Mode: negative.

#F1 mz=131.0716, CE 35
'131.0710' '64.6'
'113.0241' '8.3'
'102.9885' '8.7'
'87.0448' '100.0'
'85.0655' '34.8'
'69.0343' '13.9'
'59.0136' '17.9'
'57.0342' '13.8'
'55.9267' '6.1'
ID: The ion is C6H11O3-. tR 5.4 min.
Assigned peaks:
- 131.0710 = C6H11O3- precursor
- 87.0448 = C4H7O2- loss of C2H4O
- 85.0655 = C5H9O- loss of CH2O2
- 69.0343 = C4H5O- loss of C2H6O2
- 59.0136 = C2H3O2- loss of C4H8O
- 57.0342 = C3H5O- loss of C3H6O2

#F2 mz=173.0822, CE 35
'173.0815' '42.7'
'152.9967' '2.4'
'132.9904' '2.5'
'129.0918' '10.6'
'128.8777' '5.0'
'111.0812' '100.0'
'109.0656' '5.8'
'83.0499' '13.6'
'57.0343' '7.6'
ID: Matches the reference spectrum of Suberic acid. Formula C8H14O4, ion [M-H]-, structure O=C(O)CCCCCCC(=O)O. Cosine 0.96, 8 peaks. tR 5.4 min.
Assigned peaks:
- 173.0815 = C8H13O4- precursor
- 129.0918 = C7H13O2- loss of CO2
- 111.0812 = C7H11O- loss of CH2O3
- 109.0656 = C7H9O- loss of CH2O2 + H2O
- 83.0499 = C5H7O- loss of C3H6O3
- 57.0343 = C3H5O- loss of C5H8O3

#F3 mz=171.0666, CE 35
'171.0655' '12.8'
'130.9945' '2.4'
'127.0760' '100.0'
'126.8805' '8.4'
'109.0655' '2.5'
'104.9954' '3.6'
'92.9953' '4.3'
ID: Likely formula C8H12O4 ([M-H]-, ion C8H11O4-). tR 5.7 min.
Assigned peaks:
- 171.0655 = C8H11O4- precursor
- 127.0760 = C7H11O2- loss of CO2
Candidates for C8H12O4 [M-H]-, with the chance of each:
- 1,4-Cyclohexanedicarboxylic acid, O=C(O)C1CCC(C(=O)O)CC1, p=31%
- 1,3-Cyclohexanedicarboxylic acid, O=C(O)C1CCCC(C(=O)O)C1, p=6%
- cyclohexane-1,1-dicarboxylic acid, O=C(O)C1(C(=O)O)CCCCC1, p=5%
- 1,2-Cyclohexanedicarboxylic acid, O=C(O)C1CCCCC1C(=O)O, p=4%
- other, p=54%

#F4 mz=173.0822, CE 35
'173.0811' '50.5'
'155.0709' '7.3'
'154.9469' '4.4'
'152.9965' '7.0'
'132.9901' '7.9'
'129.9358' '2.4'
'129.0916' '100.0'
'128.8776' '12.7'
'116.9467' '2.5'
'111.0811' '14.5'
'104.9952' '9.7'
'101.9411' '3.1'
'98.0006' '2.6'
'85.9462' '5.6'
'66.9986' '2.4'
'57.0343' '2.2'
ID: The ion is C8H13O4-. tR 5.8 min.
Assigned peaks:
- 173.0811 = C8H13O4- precursor
- 155.0709 = C8H11O3- loss of H2O
- 129.0916 = C7H13O2- loss of CO2
- 111.0811 = C7H11O- loss of CH2O3

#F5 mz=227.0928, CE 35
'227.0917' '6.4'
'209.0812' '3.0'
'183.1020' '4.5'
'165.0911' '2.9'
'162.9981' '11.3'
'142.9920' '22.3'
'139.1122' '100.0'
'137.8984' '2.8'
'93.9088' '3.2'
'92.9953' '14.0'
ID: Likely formula C11H16O5 ([M-H]-, ion C11H15O5-). tR 6.1 min.
Assigned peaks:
- 227.0917 = C11H15O5- precursor
- 183.1020 = C10H15O3- loss of CO2
- 139.1122 = C9H15O- loss of C2O4
Candidates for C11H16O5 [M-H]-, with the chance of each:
- CC1=CC(=O)OC1(O)CCC(C)CC(=O)O, p=7%
- other, p=93%

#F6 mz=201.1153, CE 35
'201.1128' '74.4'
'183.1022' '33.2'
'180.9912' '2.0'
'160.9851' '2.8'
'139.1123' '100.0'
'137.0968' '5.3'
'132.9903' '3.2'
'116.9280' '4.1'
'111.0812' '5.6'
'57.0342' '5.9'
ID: Likely formula C10H18O4 ([M-H]-, ion C10H17O4-). tR 6.3 min.
Assigned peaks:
- 201.1128 = C10H17O4- precursor
- 183.1022 = C10H15O3- loss of H2O
- 139.1123 = C9H15O- loss of CH2O3
- 137.0968 = C9H13O- loss of CH2O2 + H2O
- 111.0812 = C7H11O- loss of C3H6O3
- 57.0342 = C3H5O- loss of C7H12O3
Candidates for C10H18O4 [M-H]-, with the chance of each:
- Sebacic acid, O=C(O)CCCCCCCCC(=O)O, p=16%
- other, p=84%

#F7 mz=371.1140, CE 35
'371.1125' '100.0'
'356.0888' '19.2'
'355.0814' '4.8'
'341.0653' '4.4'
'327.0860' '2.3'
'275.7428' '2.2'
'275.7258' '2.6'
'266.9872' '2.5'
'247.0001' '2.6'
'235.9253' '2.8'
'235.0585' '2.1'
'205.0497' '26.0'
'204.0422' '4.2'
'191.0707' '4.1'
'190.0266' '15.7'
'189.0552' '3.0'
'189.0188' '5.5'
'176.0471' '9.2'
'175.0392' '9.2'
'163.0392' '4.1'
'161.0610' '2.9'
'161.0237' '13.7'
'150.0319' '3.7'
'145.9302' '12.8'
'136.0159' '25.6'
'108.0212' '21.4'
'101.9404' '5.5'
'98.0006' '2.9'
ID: Likely formula C20H20O7 ([M-H]-, ion C20H19O7-). tR 6.5 min.
Assigned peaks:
- 371.1125 = C20H19O7- precursor
- 356.0888 = C19H16O7-•
- 355.0814 = C19H15O7- loss of CH4
- 341.0653 = C18H13O7- loss of C2H6
- 327.0860 = C18H15O6- loss of C2H4O
- 205.0497 = C11H9O4- loss of C9H10O3
- 204.0422 = C11H8O4-•
- 191.0707 = C11H11O3- loss of C9H8O4
- 190.0266 = C10H6O4-•
- 189.0552 = C11H9O3- loss of C9H10O4
- 176.0471 = C10H8O3-•
- 175.0392 = C10H7O3- loss of C10H12O4
- 163.0392 = C9H7O3-
- 161.0610 = C10H9O2-
- 161.0237 = C9H5O3-
- 150.0319 = C8H6O3-•
- 136.0159 = C7H4O3-•
- 108.0212 = C6H4O2-•
- 98.0006 = C4H2O3-•

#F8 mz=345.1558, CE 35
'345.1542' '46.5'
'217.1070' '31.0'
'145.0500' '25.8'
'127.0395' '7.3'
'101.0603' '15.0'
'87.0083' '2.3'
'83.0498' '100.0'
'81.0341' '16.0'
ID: Likely formula C16H26O8 ([M-H]-, ion C16H25O8-). tR 6.5 min.
Assigned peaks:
- 345.1542 = C16H25O8- precursor
- 217.1070 = C10H17O5- loss of C6H8O3
- 145.0500 = C6H9O4-
- 127.0395 = C6H7O3-
- 101.0603 = C5H9O2-
- 83.0498 = C5H7O-
- 81.0341 = C5H5O-
Candidates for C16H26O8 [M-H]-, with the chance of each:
- 6-[4-(5-carboxypentanoyloxy)butoxy]-6-oxohexanoic acid, O=C(O)CCCCC(=O)OCCCCOC(=O)CCCCC(=O)O, p=27%
- 6-[3-(5-carboxypentanoyloxy)butoxy]-6-oxohexanoic acid, CC(CCOC(=O)CCCCC(=O)O)OC(=O)CCCCC(=O)O, p=20%
- CC(COC(=O)CCCCC(=O)O)COC(=O)CCCCC(=O)O, p=4%
- 6-[2-(5-carboxypentanoyloxy)butoxy]-6-oxohexanoic acid, CCC(COC(=O)CCCCC(=O)O)OC(=O)CCCCC(=O)O, p=3%
- other, p=46%

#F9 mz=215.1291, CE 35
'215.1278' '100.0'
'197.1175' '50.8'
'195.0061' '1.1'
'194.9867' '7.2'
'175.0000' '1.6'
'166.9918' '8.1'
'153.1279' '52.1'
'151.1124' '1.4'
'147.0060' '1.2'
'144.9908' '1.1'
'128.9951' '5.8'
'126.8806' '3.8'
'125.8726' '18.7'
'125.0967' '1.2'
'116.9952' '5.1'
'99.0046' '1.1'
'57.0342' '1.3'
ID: Likely formula C11H20O4 ([M-H]-, ion C11H19O4-). Likely class: Fatty Acyls. tR 6.7 min.
Assigned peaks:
- 215.1278 = C11H19O4- precursor
- 197.1175 = C11H17O3- loss of H2O
- 153.1279 = C10H17O- loss of CH2O3
Candidates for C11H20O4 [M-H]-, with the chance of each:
- Undecanedioic acid, O=C(O)CCCCCCCCCC(=O)O, p=29%
- other, p=71%

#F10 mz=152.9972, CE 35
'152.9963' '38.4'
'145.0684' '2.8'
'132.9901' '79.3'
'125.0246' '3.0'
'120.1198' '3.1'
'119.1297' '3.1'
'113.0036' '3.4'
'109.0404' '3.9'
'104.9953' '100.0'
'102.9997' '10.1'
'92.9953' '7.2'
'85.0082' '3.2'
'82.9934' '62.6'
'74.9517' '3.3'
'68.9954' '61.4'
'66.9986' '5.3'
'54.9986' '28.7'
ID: The ion is C5HF4O-. tR 6.8 min.
Assigned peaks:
- 152.9963 = C5HF4O- precursor
- 132.9901 = C5F3O- loss of HF
- 104.9953 = C4F3- loss of CHFO
- 102.9997 = C4HF2O- loss of CF2
- 92.9953 = C3F3- loss of C2HFO
- 82.9934 = C4FO- loss of CHF3
- 68.9954 = CF3- loss of C4HFO
- 66.9986 = C4F- loss of CHF3O
- 54.9986 = C3F- loss of C2HF3O

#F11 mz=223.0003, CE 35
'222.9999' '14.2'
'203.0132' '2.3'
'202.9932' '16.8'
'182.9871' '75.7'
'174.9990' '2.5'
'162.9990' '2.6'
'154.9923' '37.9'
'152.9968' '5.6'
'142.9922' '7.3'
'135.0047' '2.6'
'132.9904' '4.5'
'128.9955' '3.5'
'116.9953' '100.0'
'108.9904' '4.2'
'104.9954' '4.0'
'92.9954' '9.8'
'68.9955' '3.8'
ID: Likely formula C6H3F7O ([M-H]-, ion C6H2F7O-). tR 7.1 min.
Assigned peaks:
- 222.9999 = C6H2F7O- precursor
- 202.9932 = C6HF6O- loss of HF
- 152.9968 = C5HF4O- loss of CHF3
- 142.9922 = C4F5- loss of C2H2F2O
- 116.9953 = C5F3- loss of CH2F4O
- 108.9904 = C3F3O- loss of C3H2F4
- 92.9954 = C3F3- loss of C3H2F4O

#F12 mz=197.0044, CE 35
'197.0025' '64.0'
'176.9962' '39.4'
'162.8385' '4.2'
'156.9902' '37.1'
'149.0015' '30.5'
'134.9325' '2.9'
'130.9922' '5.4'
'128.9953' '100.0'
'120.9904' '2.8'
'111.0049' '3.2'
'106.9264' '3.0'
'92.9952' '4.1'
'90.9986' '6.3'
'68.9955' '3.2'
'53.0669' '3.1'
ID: Likely formula C7H3F5O ([M-H]-, ion C7H2F5O-). tR 7.3 min.
Assigned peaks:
- 197.0025 = C7H2F5O- precursor
- 176.9962 = C7HF4O- loss of HF
- 149.0015 = C6HF4- loss of CHFO
- 130.9922 = C3F5- loss of C4H2O
- 92.9952 = C3F3- loss of C4H2F2O
Candidates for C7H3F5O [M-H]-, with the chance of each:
- 2,3,4,5,6-pentafluorobenzyl alcohol, OCc1c(F)c(F)c(F)c(F)c1F, p=27%
- 2,3-difluoro-6-(trifluoromethyl)phenol, Oc1c(C(F)(F)F)ccc(F)c1F, p=5%
- 2,6-difluoro-3-(trifluoromethyl)phenol, Oc1c(F)ccc(C(F)(F)F)c1F, p=3%
- other, p=65%

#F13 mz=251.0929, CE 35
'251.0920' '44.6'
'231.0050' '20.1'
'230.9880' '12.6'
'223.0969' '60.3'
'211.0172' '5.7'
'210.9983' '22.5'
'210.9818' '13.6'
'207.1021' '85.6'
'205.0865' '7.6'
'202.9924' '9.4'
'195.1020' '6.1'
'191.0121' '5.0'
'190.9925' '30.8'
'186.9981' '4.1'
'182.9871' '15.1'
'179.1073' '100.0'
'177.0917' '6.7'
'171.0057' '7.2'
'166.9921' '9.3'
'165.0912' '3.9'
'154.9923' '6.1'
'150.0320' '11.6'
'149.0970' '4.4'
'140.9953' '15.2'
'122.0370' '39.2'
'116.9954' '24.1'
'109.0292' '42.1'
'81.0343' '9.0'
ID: The ion is C13H15O5-. tR 7.4 min.
Assigned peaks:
- 251.0920 = C13H15O5- precursor
- 223.0969 = C12H15O4- loss of CO
- 207.1021 = C12H15O3- loss of CO2
- 205.0865 = C12H13O3- loss of CH2O2
- 195.1020 = C11H15O3- loss of C2O2
- 179.1073 = C11H15O2- loss of C2O3
- 177.0917 = C11H13O2- loss of C2H2O3
- 150.0320 = C8H6O3-•
- 149.0970 = C10H13O- loss of C3H2O4
- 122.0370 = C7H6O2-•
- 109.0292 = C6H5O2- loss of C7H10O3
- 81.0343 = C5H5O- loss of C8H10O4

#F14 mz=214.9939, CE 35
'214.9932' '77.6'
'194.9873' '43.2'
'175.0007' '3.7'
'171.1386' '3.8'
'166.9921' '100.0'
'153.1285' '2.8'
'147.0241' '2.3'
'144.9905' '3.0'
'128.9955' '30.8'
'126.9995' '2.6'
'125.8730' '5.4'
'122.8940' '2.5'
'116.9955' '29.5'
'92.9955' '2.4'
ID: Likely formula C7H2F6O ([M-H]-, ion C7HF6O-). Likely class: Benzene and substituted derivatives. tR 7.4 min.
Assigned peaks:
- 214.9932 = C7HF6O- precursor
- 194.9873 = C7F5O- loss of HF
- 116.9955 = C5F3- loss of C2HF3O
Candidates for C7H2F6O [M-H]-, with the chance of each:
- 4-(difluoromethyl)-2,3,5,6-tetrafluorophenol, Oc1c(F)c(F)c(C(F)F)c(F)c1F, p=17%
- 2,3,6-trifluoro-4-(trifluoromethyl)phenol, Oc1c(F)cc(C(F)(F)F)c(F)c1F, p=13%
- 2-(difluoromethyl)-3,4,5,6-tetrafluorophenol, Oc1c(F)c(F)c(F)c(F)c1C(F)F, p=4%
- 2,3,6-trifluoro-5-(trifluoromethyl)phenol, Oc1c(F)c(F)cc(C(F)(F)F)c1F, p=4%
- 2,3,4-trifluoro-5-(trifluoromethyl)phenol, Oc1cc(C(F)(F)F)c(F)c(F)c1F, p=4%
- other, p=58%

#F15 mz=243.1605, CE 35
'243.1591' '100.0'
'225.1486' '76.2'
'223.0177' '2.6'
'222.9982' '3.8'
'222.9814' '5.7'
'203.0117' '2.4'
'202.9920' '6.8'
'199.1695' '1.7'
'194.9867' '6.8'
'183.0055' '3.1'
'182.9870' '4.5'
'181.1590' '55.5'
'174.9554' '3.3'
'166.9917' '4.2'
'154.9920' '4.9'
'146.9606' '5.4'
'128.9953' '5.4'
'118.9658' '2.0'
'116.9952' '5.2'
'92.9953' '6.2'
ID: Likely formula C13H24O4 ([M-H]-, ion C13H23O4-). tR 7.4 min.
Assigned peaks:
- 243.1591 = C13H23O4- precursor
- 225.1486 = C13H21O3- loss of H2O
- 181.1590 = C12H21O- loss of CH2O3
Candidates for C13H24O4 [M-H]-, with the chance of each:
- Brassylic acid, O=C(O)CCCCCCCCCCCC(=O)O, p=15%
- other, p=85%

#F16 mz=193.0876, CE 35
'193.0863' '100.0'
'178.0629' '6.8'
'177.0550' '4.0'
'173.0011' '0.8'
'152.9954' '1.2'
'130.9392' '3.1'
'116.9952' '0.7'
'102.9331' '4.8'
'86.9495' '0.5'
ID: Likely formula C11H14O3 ([M-H]-, ion C11H13O3-). tR 7.5 min.
Assigned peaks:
- 193.0863 = C11H13O3- precursor
- 178.0629 = C10H10O3-•
- 177.0550 = C10H9O3- loss of CH4

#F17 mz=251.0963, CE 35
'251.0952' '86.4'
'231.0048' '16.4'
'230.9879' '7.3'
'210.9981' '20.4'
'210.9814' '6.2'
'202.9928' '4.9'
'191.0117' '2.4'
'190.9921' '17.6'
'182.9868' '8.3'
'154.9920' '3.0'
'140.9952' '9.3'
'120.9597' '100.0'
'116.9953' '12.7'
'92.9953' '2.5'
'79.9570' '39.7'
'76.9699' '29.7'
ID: Likely formula C10H20O5S ([M-H]-, ion C10H19O5S-). tR 7.7 min.
Assigned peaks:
- 251.0952 = C10H19O5S- precursor
- 120.9597 = C2HO4S- loss of C8H18O
- 76.9699 = CHO2S- loss of C9H18O3
Candidates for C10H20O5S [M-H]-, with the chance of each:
- 2-octoxy-2-oxoethanesulfonic acid, CCCCCCCCOC(=O)CS(=O)(=O)O, p=45%
- CCCCC(CC)COC(=O)CS(=O)(=O)O (in silico), p=3%
- other, p=52%

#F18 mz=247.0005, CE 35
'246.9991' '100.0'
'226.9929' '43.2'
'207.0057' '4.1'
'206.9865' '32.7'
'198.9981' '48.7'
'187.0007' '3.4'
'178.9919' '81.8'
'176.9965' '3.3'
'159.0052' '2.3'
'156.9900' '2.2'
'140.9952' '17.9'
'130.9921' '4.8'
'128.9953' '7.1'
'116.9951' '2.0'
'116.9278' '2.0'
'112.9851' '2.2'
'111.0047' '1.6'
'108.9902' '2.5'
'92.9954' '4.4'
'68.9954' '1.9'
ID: Likely formula C8H3F7O ([M-H]-, ion C8H2F7O-). tR 7.8 min.
Assigned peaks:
- 246.9991 = C8H2F7O- precursor
- 226.9929 = C8HF6O- loss of HF
- 198.9981 = C7HF6- loss of CHFO
- 178.9919 = C7F5- loss of CH2F2O
- 176.9965 = C7HF4O- loss of CHF3
- 92.9954 = C3F3- loss of C5H2F4O
Candidates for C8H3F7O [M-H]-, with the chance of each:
- 4-fluoro-3,5-bis(trifluoromethyl)phenol, Oc1cc(C(F)(F)F)c(F)c(C(F)(F)F)c1, p=10%
- 2-fluoro-3,5-bis(trifluoromethyl)phenol, Oc1cc(C(F)(F)F)cc(C(F)(F)F)c1F, p=8%
- 3-fluoro-4,5-bis(trifluoromethyl)phenol, Oc1cc(F)c(C(F)(F)F)c(C(F)(F)F)c1, p=7%
- 2-fluoro-3,4-bis(trifluoromethyl)phenol, Oc1ccc(C(F)(F)F)c(C(F)(F)F)c1F, p=4%
- 3-fluoro-2,5-bis(trifluoromethyl)phenol, Oc1cc(C(F)(F)F)cc(F)c1C(F)(F)F, p=4%
- other, p=67%

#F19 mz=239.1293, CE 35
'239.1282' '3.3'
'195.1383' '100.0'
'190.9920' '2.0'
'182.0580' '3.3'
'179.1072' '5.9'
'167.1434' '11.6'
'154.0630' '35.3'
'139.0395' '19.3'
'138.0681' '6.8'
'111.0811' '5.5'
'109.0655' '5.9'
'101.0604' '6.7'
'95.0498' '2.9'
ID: Likely formula C13H20O4 ([M-H]-, ion C13H19O4-). tR 8.0 min.
Assigned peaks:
- 239.1282 = C13H19O4- precursor
- 195.1383 = C12H19O2- loss of CO2
- 179.1072 = C11H15O2- loss of C2H4O2
- 167.1434 = C11H19O- loss of C2O3
- 154.0630 = C8H10O3-•
- 139.0395 = C7H7O3- loss of C6H12O
- 111.0811 = C7H11O- loss of C6H8O3
- 109.0655 = C7H9O- loss of C6H10O3
- 101.0604 = C5H9O2- loss of C8H10O2
Candidates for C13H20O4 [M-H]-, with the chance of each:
- CC(C)CC(=O)C1=C(O)C(CC(C)C)OC1=O, p=7%
- CC(C)(C)C(=O)C1(O)OC(=O)C=C1C(C)(C)C (in silico), p=7%
- other, p=86%

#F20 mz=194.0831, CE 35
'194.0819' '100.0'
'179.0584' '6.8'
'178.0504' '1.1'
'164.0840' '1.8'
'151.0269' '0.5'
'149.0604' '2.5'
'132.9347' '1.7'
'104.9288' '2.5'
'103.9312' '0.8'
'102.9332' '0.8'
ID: Likely formula C10H13NO3 ([M-H]-, ion C10H12NO3-). tR 8.1 min.
Assigned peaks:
- 194.0819 = C10H12NO3- precursor
- 179.0584 = C9H9NO3-•
- 178.0504 = C9H8NO3- loss of CH4
- 149.0604 = C9H9O2- loss of CH3NO
Candidates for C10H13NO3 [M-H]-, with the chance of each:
- 2-tert-butyl-4-nitrophenol, CC(C)(C)c1cc([N+](=O)[O-])ccc1O, p=15%
- other, p=85%

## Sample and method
Sample origin: Homo sapiens
Acquired on: Thermo Orbitrap Fusion Lumos Tribrid
Study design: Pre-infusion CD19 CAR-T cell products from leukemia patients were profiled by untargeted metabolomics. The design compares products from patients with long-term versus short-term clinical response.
Sample metadata: material: pre-infusion CD19 CAR-T cells; method: reversed-phase negative mode; clinical group: leukemia; outcome: Short term responders; sample source: CAR-T cells
Data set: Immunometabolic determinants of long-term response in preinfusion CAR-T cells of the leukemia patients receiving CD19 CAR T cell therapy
